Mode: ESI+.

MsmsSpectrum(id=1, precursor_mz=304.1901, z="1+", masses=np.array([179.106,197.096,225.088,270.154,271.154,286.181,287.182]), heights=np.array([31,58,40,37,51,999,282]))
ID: Composition C18H26NO3+; not identified further. Confidence 1.00. Observed at 3.3 min.
Peak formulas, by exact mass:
- 286.181 = C18H24NO2+ loss of H2O

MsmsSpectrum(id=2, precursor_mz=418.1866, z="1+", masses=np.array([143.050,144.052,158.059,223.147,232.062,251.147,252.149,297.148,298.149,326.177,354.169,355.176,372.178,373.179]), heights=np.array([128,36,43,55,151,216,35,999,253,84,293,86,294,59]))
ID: Likely formula C22H27NO7 ([M+H]+, ion C22H28NO7+). Confidence 0.91. Observed at 3.9 min.
Peak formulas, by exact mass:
- 143.050 = C10H7O+
- 158.059 = C10H8NO+
- 223.147 = C17H19+ loss of C5H9NO7
- 232.062 = C12H10NO4+ loss of C10H18O3
- 297.148 = C19H21O3+ loss of C3H7NO4
- 326.177 = C20H24NO3+ loss of C2H4O4
- 354.169 = C21H24NO4+ loss of CH2O2 + H2O
- 372.178 = C21H26NO5+ loss of CH2O2

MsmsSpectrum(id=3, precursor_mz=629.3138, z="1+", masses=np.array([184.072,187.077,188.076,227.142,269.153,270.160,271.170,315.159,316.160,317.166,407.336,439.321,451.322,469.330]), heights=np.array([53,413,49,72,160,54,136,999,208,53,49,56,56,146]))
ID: Composition C38H45O8+; not identified further. Confidence 0.94. Observed at 4.7 min.
Peak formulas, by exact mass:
- 227.142 = C16H19O+
- 269.153 = C18H21O2+
- 271.170 = C18H23O2+
- 315.159 = C19H23O4+

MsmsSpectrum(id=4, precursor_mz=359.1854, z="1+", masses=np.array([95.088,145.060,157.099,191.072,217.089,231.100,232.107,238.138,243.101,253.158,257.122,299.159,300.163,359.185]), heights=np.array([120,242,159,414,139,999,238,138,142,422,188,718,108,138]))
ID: Composition C21H27O5+; not identified further. Confidence 0.96. Observed at 5.2 min.
Peak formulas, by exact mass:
- 191.072 = C11H11O3+ loss of C10H16O2
- 231.100 = C14H15O3+ loss of C7H12O2
- 243.101 = C15H15O3+ loss of C6H12O2
- 253.158 = C18H21O+ loss of C3H6O4
- 359.185 = C21H27O5+ (precursor)

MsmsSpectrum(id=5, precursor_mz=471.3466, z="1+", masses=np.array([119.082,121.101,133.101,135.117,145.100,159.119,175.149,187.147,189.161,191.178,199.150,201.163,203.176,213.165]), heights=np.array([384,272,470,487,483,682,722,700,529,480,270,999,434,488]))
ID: Composition C30H47O4+; not identified further. Likely class: Prenol lipids. Confidence 1.00. Observed at 5.4 min.
Peak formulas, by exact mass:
- 121.101 = C9H13+
- 133.101 = C10H13+
- 135.117 = C10H15+
- 145.100 = C11H13+
- 175.149 = C13H19+
- 187.147 = C14H19+
- 191.178 = C14H23+
- 199.150 = C15H19+
- 201.163 = C15H21+
- 213.165 = C16H21+

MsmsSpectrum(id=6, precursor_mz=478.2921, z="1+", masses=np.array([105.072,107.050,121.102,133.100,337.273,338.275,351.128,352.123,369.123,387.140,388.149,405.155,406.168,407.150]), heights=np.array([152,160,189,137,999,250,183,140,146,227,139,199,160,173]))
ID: Level 3: LPE 18:2 | C23H44NO7P | [M+H]+. The chain is known only by its carbons and double bonds. Observed at 5.7 min.
Peak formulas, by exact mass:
- 107.050 = C7H7O+
- 121.102 = C9H13+
- 133.100 = C10H13+
- 337.273 = C21H37O3+ loss of C2H8NO4P

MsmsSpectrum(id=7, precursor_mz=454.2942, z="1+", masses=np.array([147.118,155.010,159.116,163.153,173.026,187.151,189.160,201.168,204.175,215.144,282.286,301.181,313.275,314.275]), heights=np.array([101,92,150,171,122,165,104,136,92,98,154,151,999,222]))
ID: Level 3: LPE 16:0 | C21H44NO7P | [M+H]+. The spectrum gives chain length, not branching or attachment site. Observed at 6.0 min.
Peak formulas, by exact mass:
- 155.010 = C3H8O5P+
- 159.116 = C12H15+
- 204.175 = C14H22N+
- 215.144 = C15H19O+
- 313.275 = C19H37O3+ loss of C2H8NO4P

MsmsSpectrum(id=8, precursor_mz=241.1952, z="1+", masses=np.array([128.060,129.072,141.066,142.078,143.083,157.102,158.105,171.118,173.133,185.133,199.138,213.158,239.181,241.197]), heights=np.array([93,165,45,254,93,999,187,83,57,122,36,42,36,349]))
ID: Composition C18H25+; not identified further. Confidence 1.00. Observed at 6.7 min.
Peak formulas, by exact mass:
- 157.102 = C12H13+ loss of C6H12
- 171.118 = C13H15+ loss of C5H10
- 173.133 = C13H17+ loss of C5H8
- 185.133 = C14H17+ loss of C4H8
- 241.197 = C18H25+ (precursor)

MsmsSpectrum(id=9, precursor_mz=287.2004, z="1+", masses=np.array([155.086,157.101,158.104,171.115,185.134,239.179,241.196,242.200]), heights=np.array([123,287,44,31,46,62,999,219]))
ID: Tentative composition C19H27O2+. Confidence 0.61. Observed at 6.7 min.
Peak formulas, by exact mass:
- 155.086 = C12H11+ loss of C7H16O2
- 157.101 = C12H13+ loss of C7H14O2
- 185.134 = C14H17+ loss of C5H10O2
- 239.179 = C18H23+ loss of CH4O2
- 241.196 = C18H25+ loss of CH2O2

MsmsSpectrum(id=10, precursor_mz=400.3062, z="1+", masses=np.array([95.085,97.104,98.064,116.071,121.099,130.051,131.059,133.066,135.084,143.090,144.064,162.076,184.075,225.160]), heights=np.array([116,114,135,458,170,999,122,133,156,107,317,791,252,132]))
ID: Composition C22H42NO5+; not identified further. Confidence 0.90. Observed at 7.2 min.
Peak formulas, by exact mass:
- 95.085 = C7H11+
- 116.071 = C5H10NO2+
- 130.051 = C5H8NO3+
- 162.076 = C6H12NO4+
Structure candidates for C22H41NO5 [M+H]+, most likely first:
- 2-(hexadecanoylamino)-5-methoxy-5-oxopentanoic acid, CCCCCCCCCCCCCCCC(=O)NC(CCC(=O)OC)C(=O)O: 0.15
- 4-(hexadecanoylamino)-5-methoxy-5-oxopentanoic acid, CCCCCCCCCCCCCCCC(=O)NC(CCC(=O)O)C(=O)OC: 0.14
- something else: 0.71

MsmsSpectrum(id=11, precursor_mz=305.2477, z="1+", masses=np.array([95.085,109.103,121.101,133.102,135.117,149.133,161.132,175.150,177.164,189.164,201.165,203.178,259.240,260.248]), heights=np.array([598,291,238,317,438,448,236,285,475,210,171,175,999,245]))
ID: Composition C20H33O2+; not identified further. Confidence 1.00. Observed at 7.5 min.
Peak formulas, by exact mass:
- 95.085 = C7H11+
- 121.101 = C9H13+ loss of C11H20O2
- 133.102 = C10H13+ loss of C10H20O2
- 135.117 = C10H15+ loss of C10H18O2
- 149.133 = C11H17+ loss of C9H16O2
- 161.132 = C12H17+ loss of C8H16O2
- 177.164 = C13H21+ loss of C7H12O2
- 189.164 = C14H21+ loss of C6H12O2
- 203.178 = C15H23+ loss of C5H10O2
- 259.240 = C19H31+ loss of CH2O2

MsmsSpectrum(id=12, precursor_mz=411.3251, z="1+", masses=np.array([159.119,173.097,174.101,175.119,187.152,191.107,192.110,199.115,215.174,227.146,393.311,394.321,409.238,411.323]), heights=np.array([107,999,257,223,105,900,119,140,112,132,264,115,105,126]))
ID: Composition C28H43O2+; not identified further. Confidence 0.99. Observed at 7.8 min.
Peak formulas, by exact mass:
- 173.097 = C12H13O+
- 191.107 = C12H15O2+
- 411.323 = C28H43O2+ (precursor)
Structure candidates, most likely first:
- Ergosterol peroxide, CC(C)C(C)C=CC(C)C1CCC2C1(C)CCC1C23C=CC2(CC(O)CCC12C)OO3 as [M+H-H2O]+: 0.30
- 3beta,5alpha-dihydroxyergosta-7,22-dien-6-one, CC(C)C(C)C=CC(C)C1CCC2C3=CC(=O)C4(O)CC(O)CCC4(C)C3CCC21C as [M+H-H2O]+: 0.08
- cyathisterone, CC(C)C(C)C=CC(C)C1CCC2C3=CC(=O)C4CC(=O)CCC4(C)C3CCC21C as [M+H]+: 0.04
- (6alpha,22E)-6-Hydroxy-4,7,22-ergostatrien-3-one, CC(C)C(C)C=CC(C)C1CCC2C3=CC(O)C4=CC(=O)CCC4(C)C3CCC21C as [M+H]+: 0.04
- something else: 0.54

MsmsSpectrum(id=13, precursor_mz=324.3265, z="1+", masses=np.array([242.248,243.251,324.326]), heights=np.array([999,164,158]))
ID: Composition C21H42NO+; not identified further. Confidence 0.97. Observed at 8.0 min.
Peak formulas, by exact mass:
- 242.248 = C15H32NO+ loss of C6H10
- 324.326 = C21H42NO+ (precursor)
Structure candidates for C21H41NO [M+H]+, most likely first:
- N-cyclohexyl-2-propan-2-yldodecanamide, CCCCCCCCCCC(C(=O)NC1CCCCC1)C(C)C: 0.08
- something else: 0.92

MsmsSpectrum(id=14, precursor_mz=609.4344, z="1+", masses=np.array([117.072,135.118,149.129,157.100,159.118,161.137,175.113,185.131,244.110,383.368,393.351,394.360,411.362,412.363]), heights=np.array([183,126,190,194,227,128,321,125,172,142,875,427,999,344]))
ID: Composition C35H61O8+; not identified further. Likely class: Steroids and steroid derivatives. Confidence 0.96. Observed at 8.1 min.
Peak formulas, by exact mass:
- 135.118 = C10H15+
- 157.100 = C12H13+
- 159.118 = C12H15+
- 175.113 = C12H15O+
- 185.131 = C14H17+
- 383.368 = C28H47+
- 411.362 = C29H47O+ loss of C6H14O7

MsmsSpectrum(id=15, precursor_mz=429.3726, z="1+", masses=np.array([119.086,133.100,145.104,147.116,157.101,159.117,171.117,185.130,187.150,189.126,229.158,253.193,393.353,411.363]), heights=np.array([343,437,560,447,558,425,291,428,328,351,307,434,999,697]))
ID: Composition C29H49O2+; not identified further. Confidence 0.99. Observed at 9.6 min.
Peak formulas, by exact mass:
- 119.086 = C9H11+
- 133.100 = C10H13+
- 147.116 = C11H15+
- 157.101 = C12H13+
- 159.117 = C12H15+
- 171.117 = C13H15+
- 189.126 = C13H17O+
- 229.158 = C16H21O+
- 393.353 = C29H45+ loss of 2 H2O
- 411.363 = C29H47O+ loss of H2O

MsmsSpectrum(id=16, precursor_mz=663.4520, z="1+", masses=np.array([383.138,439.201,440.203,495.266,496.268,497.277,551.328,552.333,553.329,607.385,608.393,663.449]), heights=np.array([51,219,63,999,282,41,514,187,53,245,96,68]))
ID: [M+H]+ of Tris(2,4-di-tert-butylphenyl)phosphate (C42H63O4P); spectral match. CC(C)(C)c1ccc(OP(=O)(Oc2ccc(C(C)(C)C)cc2C(C)(C)C)Oc2ccc(C(C)(C)C)cc2C(C)(C)C)c(C(C)(C)C)c1 Regioisomers cannot be ruled out by MS2. (Organic acids and derivatives > Organic phosphoric acids and derivatives). Observed at 10.3 min.
Peak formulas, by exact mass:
- 383.138 = C22H24O4P+
- 439.201 = C26H32O4P+
- 495.266 = C30H40O4P+ loss of C12H24
- 497.277 = C30H42O4P+ loss of C12H22
- 551.328 = C34H48O4P+ loss of C8H16
- 663.449 = C42H64O4P+ (precursor)

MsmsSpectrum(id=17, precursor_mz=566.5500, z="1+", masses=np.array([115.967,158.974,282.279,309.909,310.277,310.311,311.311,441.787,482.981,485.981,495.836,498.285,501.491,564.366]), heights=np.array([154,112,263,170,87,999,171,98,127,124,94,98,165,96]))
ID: Composition C36H72NO3+; not identified further. Confidence 0.93. Observed at 11.9 min.
Peak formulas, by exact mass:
- 282.279 = C18H36NO+
- 310.311 = C20H40NO+

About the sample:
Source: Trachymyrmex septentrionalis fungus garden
Acquired on: maXis
Preparation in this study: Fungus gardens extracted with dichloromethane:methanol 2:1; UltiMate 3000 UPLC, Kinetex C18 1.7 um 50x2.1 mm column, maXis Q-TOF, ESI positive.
Run details: latitude and longitude as deposited: 34.92 N, 79.35 W; extract: dichloromethane-methanol 2:1; method: reverse phase C18, ESI positive, maXis Q-TOF; material: fungus garden
Data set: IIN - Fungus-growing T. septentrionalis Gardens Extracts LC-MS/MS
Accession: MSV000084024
